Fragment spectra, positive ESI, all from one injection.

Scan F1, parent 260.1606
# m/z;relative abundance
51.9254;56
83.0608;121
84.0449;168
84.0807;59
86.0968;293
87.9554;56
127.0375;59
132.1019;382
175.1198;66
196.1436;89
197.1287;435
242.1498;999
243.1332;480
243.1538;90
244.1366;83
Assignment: Ion C11H22N3O4+, likely [M+H]+ of C11H21N3O4; structure open. Likely class: Carboxylic acids and derivatives. RT = 2.7 min.
Ranked candidates for C11H21N3O4 [M+H]+: 0.10 Gln-Ile, CCC(C)C(NC(=O)C(N)CCC(N)=O)C(=O)O | 0.06 Gln-Leu, CC(C)CC(NC(=O)C(N)CCC(N)=O)C(=O)O | 0.84 not listed
Annotated peaks: 242.1498 C11H20N3O3+ | 197.1287 C10H17N2O2+ | 132.1019 C6H14NO2+ | 86.0968 C5H12N+ | 84.0807 C5H10N+ | 84.0449 C4H6NO+ | 83.0608 C4H7N2+

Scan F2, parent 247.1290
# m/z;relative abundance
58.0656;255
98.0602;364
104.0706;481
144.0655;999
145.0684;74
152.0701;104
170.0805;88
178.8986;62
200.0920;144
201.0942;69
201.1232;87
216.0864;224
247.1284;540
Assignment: Ion C10H19N2O5+, likely [M+H]+ of C10H18N2O5; structure open. Likely class: Carboxylic acids and derivatives. RT = 2.7 min.
Ranked candidates for C10H18N2O5 [M+H]+: 0.14 CCC(NC(=O)CCC(NC)C(=O)O)C(=O)O (in silico) | 0.86 not listed
Annotated peaks: 247.1284 precursor | 216.0864 C9H14NO5+ | 201.1232 C9H17N2O3+ | 200.0920 C9H14NO4+ | 152.0701 C8H10NO2+ | 144.0655 C6H10NO3+ | 104.0706 C4H10NO2+ | 98.0602 C5H8NO+ | 58.0656 C3H8N+

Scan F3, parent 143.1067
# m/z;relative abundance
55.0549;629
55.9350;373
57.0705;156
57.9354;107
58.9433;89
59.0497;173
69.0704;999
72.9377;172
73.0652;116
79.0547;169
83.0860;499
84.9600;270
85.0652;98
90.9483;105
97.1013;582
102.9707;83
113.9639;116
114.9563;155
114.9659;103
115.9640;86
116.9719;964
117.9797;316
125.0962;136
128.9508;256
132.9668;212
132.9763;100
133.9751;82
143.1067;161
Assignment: Ion C8H15O2+, likely [M+H]+ of C8H14O2; structure open. RT = 2.7 min.
Annotated peaks: 143.1067 precursor | 125.0962 C8H13O+ | 97.1013 C7H13+ | 85.0652 C5H9O+ | 83.0860 C6H11+ | 79.0547 C6H7+ | 73.0652 C4H9O+ | 69.0704 C5H9+ | 59.0497 C3H7O+ | 57.0705 C4H9+ | 55.0549 C4H7+

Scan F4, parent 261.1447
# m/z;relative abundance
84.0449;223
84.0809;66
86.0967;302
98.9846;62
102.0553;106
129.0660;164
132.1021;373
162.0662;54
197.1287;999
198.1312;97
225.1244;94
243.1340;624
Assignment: Ion C11H21N2O5+, likely [M+H]+ of C11H20N2O5; structure open. Likely class: Carboxylic acids and derivatives. RT = 2.9 min.
Ranked candidates for C11H20N2O5 [M+H]+: 0.34 Glu-Leu, CC(C)CC(NC(=O)C(N)CCC(=O)O)C(=O)O | 0.05 glutamylisoleucine, CCC(C)C(NC(=O)C(N)CCC(=O)O)C(=O)O | 0.61 not listed
Annotated peaks: 243.1340 C11H19N2O4+ | 225.1244 C11H17N2O3+ | 197.1287 C10H17N2O2+ | 132.1021 C6H14NO2+ | 129.0660 C5H9N2O2+ | 102.0553 C4H8NO2+ | 86.0967 C5H12N+ | 84.0809 C5H10N+ | 84.0449 C4H6NO+

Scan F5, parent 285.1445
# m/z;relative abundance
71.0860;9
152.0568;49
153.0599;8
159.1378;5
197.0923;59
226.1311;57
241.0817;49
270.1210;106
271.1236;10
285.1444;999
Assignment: [M+H]+ of C13H20N2O5: Palythene, CC=CNC1=C(OC)C(=NCC(=O)O)CC(O)(CO)C1. Likely class: Carboxylic acids and derivatives. RT = 3.3 min.
Ranked candidates for C13H20N2O5 [M+H]+: 0.94 Palythene, CC=CNC1=C(OC)C(=NCC(=O)O)CC(O)(CO)C1 | 0.06 not listed
Annotated peaks: 285.1444 precursor | 270.1210 C12H18N2O5+• | 241.0817 C10H13N2O5+ | 226.1311 C11H18N2O3+• | 197.0923 C9H13N2O3+ | 159.1378 C9H19O2+ | 71.0860 C5H11+

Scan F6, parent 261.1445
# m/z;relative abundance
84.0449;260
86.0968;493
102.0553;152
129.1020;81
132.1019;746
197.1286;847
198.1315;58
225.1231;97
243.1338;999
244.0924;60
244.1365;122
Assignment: Ion C11H21N2O5+, likely [M+H]+ of C11H20N2O5; structure open. Likely class: Carboxylic acids and derivatives. RT = 3.5 min.
Ranked candidates for C11H20N2O5 [M+H]+: 0.34 Glu-Leu, CC(C)CC(NC(=O)C(N)CCC(=O)O)C(=O)O | 0.05 glutamylisoleucine, CCC(C)C(NC(=O)C(N)CCC(=O)O)C(=O)O | 0.61 not listed
Annotated peaks: 243.1338 C11H19N2O4+ | 225.1231 C11H17N2O3+ | 197.1286 C10H17N2O2+ | 132.1019 C6H14NO2+ | 129.1020 C6H13N2O+ | 102.0553 C4H8NO2+ | 86.0968 C5H12N+ | 84.0449 C4H6NO+

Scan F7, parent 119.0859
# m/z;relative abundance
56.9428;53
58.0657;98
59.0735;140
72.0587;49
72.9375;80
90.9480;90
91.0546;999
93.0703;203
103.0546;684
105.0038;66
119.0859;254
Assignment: Composition C9H11+; not identified further. RT = 3.8 min.
Annotated peaks: 119.0859 precursor | 103.0546 C8H7+ | 93.0703 C7H9+ | 91.0546 C7H7+

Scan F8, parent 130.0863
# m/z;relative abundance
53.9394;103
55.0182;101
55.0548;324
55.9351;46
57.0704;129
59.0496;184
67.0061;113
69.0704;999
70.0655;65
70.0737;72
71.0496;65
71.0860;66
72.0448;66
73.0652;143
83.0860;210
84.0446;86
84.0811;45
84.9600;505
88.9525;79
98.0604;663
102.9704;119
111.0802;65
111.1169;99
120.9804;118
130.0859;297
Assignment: Composition C6H12NO2+; not identified further. RT = 4.1 min.
Annotated peaks: 130.0859 precursor | 98.0604 C5H8NO+ | 84.0811 C5H10N+ | 84.0446 C4H6NO+ | 73.0652 C4H9O+ | 72.0448 C3H6NO+ | 71.0860 C5H11+ | 71.0496 C4H7O+ | 70.0655 C4H8N+ | 69.0704 C5H9+ | 59.0496 C3H7O+ | 57.0704 C4H9+ | 55.0548 C4H7+ | 55.0182 C3H3O+

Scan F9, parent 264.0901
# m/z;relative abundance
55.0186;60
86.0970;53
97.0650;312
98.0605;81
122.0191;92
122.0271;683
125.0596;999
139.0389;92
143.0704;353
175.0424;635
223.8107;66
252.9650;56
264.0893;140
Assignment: Ion C10H18NO5S+, likely [M+H]+ of C10H17NO5S; structure open. Likely class: Carboxylic acids and derivatives. RT = 4.1 min.
Annotated peaks: 264.0893 precursor | 175.0424 C7H11O3S+ | 143.0704 C7H11O3+ | 139.0389 C7H7O3+ | 125.0596 C7H9O2+ | 122.0271 C3H8NO2S+ | 98.0605 C5H8NO+ | 97.0650 C6H9O+ | 86.0970 C5H12N+ | 55.0186 C3H3O+

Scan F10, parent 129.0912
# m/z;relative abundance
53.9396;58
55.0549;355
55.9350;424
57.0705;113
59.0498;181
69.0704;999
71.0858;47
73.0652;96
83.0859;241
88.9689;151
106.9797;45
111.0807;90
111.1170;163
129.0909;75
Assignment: Ion C7H13O2+, likely [M+H]+ of C7H12O2; structure open. RT = 5.0 min.
Annotated peaks: 129.0909 precursor | 111.0807 C7H11O+ | 83.0859 C6H11+ | 73.0652 C4H9O+ | 71.0858 C5H11+ | 69.0704 C5H9+ | 59.0498 C3H7O+ | 57.0705 C4H9+ | 55.0549 C4H7+

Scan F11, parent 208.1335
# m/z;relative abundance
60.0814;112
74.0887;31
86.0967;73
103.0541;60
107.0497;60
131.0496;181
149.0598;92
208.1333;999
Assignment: Composition C12H18NO2+; not identified further. RT = 6.0 min.
Ranked candidates for C12H17NO2 [M+H]+: 0.17 Phenylalanine betaine, C[N+](C)(C)C(Cc1ccccc1)C(=O)[O-] | 0.83 not listed
Annotated peaks: 208.1333 precursor | 149.0598 C9H9O2+ | 131.0496 C9H7O+ | 107.0497 C7H7O+ | 103.0541 C8H7+ | 86.0967 C5H12N+ | 60.0814 C3H10N+

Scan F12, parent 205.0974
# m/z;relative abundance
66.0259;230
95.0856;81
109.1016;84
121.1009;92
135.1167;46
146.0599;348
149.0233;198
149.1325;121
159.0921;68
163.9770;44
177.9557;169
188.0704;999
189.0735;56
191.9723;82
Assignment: Ion C11H13N2O2+, likely [M+H]+ of C11H12N2O2; structure open. RT = 6.6 min.
Ranked candidates for C11H12N2O2 [M+H]+: 0.31 2-(1H-indol-3-ylmethylamino)acetic acid, O=C(O)CNCc1c[nH]c2ccccc12 | 0.11 Tryptophan, NC(Cc1c[nH]c2ccccc12)C(=O)O | 0.58 not listed
Annotated peaks: 188.0704 C11H10NO2+ | 159.0921 C10H11N2+ | 146.0599 C9H8NO+ | 121.1009 C9H13+ | 109.1016 C8H13+ | 95.0856 C7H11+

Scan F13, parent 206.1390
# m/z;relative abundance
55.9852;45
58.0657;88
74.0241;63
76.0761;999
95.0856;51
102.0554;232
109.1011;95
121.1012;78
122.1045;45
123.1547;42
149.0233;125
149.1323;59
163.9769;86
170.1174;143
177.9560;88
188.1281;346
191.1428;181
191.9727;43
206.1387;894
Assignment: C9H19NO4, [M+H]+: Dexpanthenol or an isomer (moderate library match). CC(C)(CO)C(O)C(=O)NCCCO. Belongs to Lipids and lipid-like molecules > Fatty Acyls. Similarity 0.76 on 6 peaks. RT = 7.2 min.
Annotated peaks: 206.1387 precursor | 188.1281 C9H18NO3+ | 170.1174 C9H16NO2+ | 102.0554 C4H8NO2+ | 76.0761 C3H10NO+ | 74.0241 C2H4NO2+ | 58.0657 C3H8N+

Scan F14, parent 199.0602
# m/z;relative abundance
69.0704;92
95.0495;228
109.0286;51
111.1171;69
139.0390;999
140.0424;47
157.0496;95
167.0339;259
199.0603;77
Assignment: Ion C9H11O5+, likely [M+H]+ of C9H10O5; structure open. RT = 7.4 min.
Annotated peaks: 199.0603 precursor | 167.0339 C8H7O4+ | 157.0496 C7H9O4+ | 139.0390 C7H7O3+ | 109.0286 C6H5O2+ | 95.0495 C6H7O+ | 69.0704 C5H9+

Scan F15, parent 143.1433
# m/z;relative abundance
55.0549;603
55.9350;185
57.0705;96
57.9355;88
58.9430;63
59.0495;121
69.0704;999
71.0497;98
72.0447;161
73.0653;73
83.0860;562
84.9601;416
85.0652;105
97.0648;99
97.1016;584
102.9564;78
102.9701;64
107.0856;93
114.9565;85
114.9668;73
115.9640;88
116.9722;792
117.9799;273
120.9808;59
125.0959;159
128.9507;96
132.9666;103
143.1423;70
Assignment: Ion C9H19O+, likely [M+H]+ of C9H18O; structure open. RT = 7.6 min.
Annotated peaks: 143.1423 precursor | 97.1016 C7H13+ | 85.0652 C5H9O+ | 83.0860 C6H11+ | 73.0653 C4H9O+ | 71.0497 C4H7O+ | 69.0704 C5H9+ | 59.0495 C3H7O+ | 57.0705 C4H9+ | 55.0549 C4H7+

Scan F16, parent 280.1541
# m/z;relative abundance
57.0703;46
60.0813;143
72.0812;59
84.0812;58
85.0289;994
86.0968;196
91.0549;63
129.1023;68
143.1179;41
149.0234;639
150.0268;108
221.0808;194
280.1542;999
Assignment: Composition C15H22NO4+; not identified further. RT = 7.7 min.
Annotated peaks: 280.1542 precursor | 221.0808 C12H13O4+ | 149.0234 C8H5O3+ | 91.0549 C7H7+ | 86.0968 C5H12N+ | 85.0289 C4H5O2+ | 84.0812 C5H10N+ | 72.0812 C4H10N+ | 60.0813 C3H10N+ | 57.0703 C4H9+

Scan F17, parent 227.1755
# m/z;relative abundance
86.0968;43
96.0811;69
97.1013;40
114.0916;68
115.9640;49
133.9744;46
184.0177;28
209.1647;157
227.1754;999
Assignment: Composition C12H23N2O2+; not identified further. RT = 7.7 min.
Annotated peaks: 227.1754 precursor | 209.1647 C12H21N2O+ | 114.0916 C6H12NO+ | 97.1013 C7H13+ | 96.0811 C6H10N+ | 86.0968 C5H12N+

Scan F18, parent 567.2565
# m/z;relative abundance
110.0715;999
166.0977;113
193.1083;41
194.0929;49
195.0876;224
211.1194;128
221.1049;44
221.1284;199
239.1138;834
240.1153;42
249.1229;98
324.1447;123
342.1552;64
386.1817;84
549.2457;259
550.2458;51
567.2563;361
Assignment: Ion C28H35N6O7+, likely [M+H]+ of C28H34N6O7; structure open. Likely class: Polypeptides. RT = 8.1 min.
Ranked candidates for C28H34N6O7 [M+H]+: 0.19 CC(O)C(NC(=O)C(N)Cc1cnc[nH]1)C(=O)NC(Cc1ccccc1)C(=O)NC(Cc1ccc(O)cc1)C(=O)O (in silico) | 0.81 not listed
Annotated peaks: 567.2563 precursor | 549.2457 C28H33N6O6+ | 342.1552 C16H24NO7+ | 324.1447 C16H22NO6+ | 221.1284 C12H17N2O2+ | 211.1194 C9H15N4O2+ | 194.0929 C9H12N3O2+ | 166.0977 C8H12N3O+ | 110.0715 C5H8N3+

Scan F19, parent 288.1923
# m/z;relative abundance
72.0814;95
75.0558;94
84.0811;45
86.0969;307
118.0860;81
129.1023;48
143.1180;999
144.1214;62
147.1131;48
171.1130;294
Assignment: Ion C13H26N3O4+, likely [M+H]+ of C13H25N3O4; structure open. RT = 8.3 min.
Ranked candidates for C13H25N3O4 [M+H]+: 0.23 Gly-Ile-Val, CCC(C)C(NC(=O)CN)C(=O)NC(C(=O)O)C(C)C | 0.07 Gly-Leu-Val, CC(C)CC(NC(=O)CN)C(=O)NC(C(=O)O)C(C)C | 0.70 not listed
Annotated peaks: 171.1130 C8H15N2O2+ | 147.1131 C6H15N2O2+ | 143.1180 C7H15N2O+ | 129.1023 C6H13N2O+ | 118.0860 C5H12NO2+ | 86.0969 C5H12N+ | 84.0811 C5H10N+ | 75.0558 C2H7N2O+ | 72.0814 C4H10N+

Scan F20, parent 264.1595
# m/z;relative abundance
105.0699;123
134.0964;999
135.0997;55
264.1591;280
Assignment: Tentative composition C15H22NO3+. RT = 8.4 min.
Annotated peaks: 264.1591 precursor | 134.0964 C9H12N+ | 105.0699 C8H9+

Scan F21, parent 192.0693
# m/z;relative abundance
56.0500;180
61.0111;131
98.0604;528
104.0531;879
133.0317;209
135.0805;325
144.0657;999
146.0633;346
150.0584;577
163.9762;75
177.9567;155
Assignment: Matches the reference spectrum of N-acetyl-dl-methionine. Formula C7H13NO3S, ion [M+H]+, structure CSCCC(NC(C)=O)C(=O)O. Ambiguous: CCCC(=O)NC(CS)C(=O)O fits too. Class: Organic acids and derivatives / Carboxylic acids and derivatives. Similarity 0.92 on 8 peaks. RT = 8.7 min.
Annotated peaks: 150.0584 C5H12NO2S+ | 146.0633 C6H12NOS+ | 144.0657 C6H10NO3+ | 133.0317 C5H9O2S+ | 104.0531 C4H10NS+ | 98.0604 C5H8NO+ | 61.0111 C2H5S+ | 56.0500 C3H6N+

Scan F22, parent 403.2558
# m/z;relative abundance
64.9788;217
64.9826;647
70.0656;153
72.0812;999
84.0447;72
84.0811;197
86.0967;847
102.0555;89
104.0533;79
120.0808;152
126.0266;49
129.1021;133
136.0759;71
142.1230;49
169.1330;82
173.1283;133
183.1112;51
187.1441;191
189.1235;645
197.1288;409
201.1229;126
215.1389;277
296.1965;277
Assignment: Ion C18H35N4O6+, likely [M+H]+ of C18H34N4O6; structure open. RT = 8.9 min.
Ranked candidates for C18H34N4O6 [M+H]+: 0.12 CC(C)CC(N)C(=O)NC(C(=O)NC(C(=O)NC(C)C(=O)O)C(C)C)C(C)O (in silico) | 0.03 CCC(C)C(N)C(=O)NC(C(=O)NC(C(=O)NC(C)C(=O)O)C(C)C)C(C)O (in silico) | 0.85 not listed
Annotated peaks: 215.1389 C10H19N2O3+ | 201.1229 C9H17N2O3+ | 197.1288 C10H17N2O2+ | 189.1235 C8H17N2O3+ | 187.1441 C9H19N2O2+ | 173.1283 C8H17N2O2+ | 169.1330 C9H17N2O+ | 142.1230 C8H16NO+ | 136.0759 C8H10NO+ | 129.1021 C6H13N2O+ | 120.0808 C8H10N+ | 102.0555 C4H8NO2+ | 86.0967 C5H12N+ | 84.0811 C5H10N+ | 84.0447 C4H6NO+ | 72.0812 C4H10N+ | 70.0656 C4H8N+

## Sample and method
Sample origin: Pavona decussata
Mass spectrometer: ThermoTM Q-ExactiveTM mass spectrometer
Preparation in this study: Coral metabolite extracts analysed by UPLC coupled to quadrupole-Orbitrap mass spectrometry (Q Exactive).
Material: coral
Title: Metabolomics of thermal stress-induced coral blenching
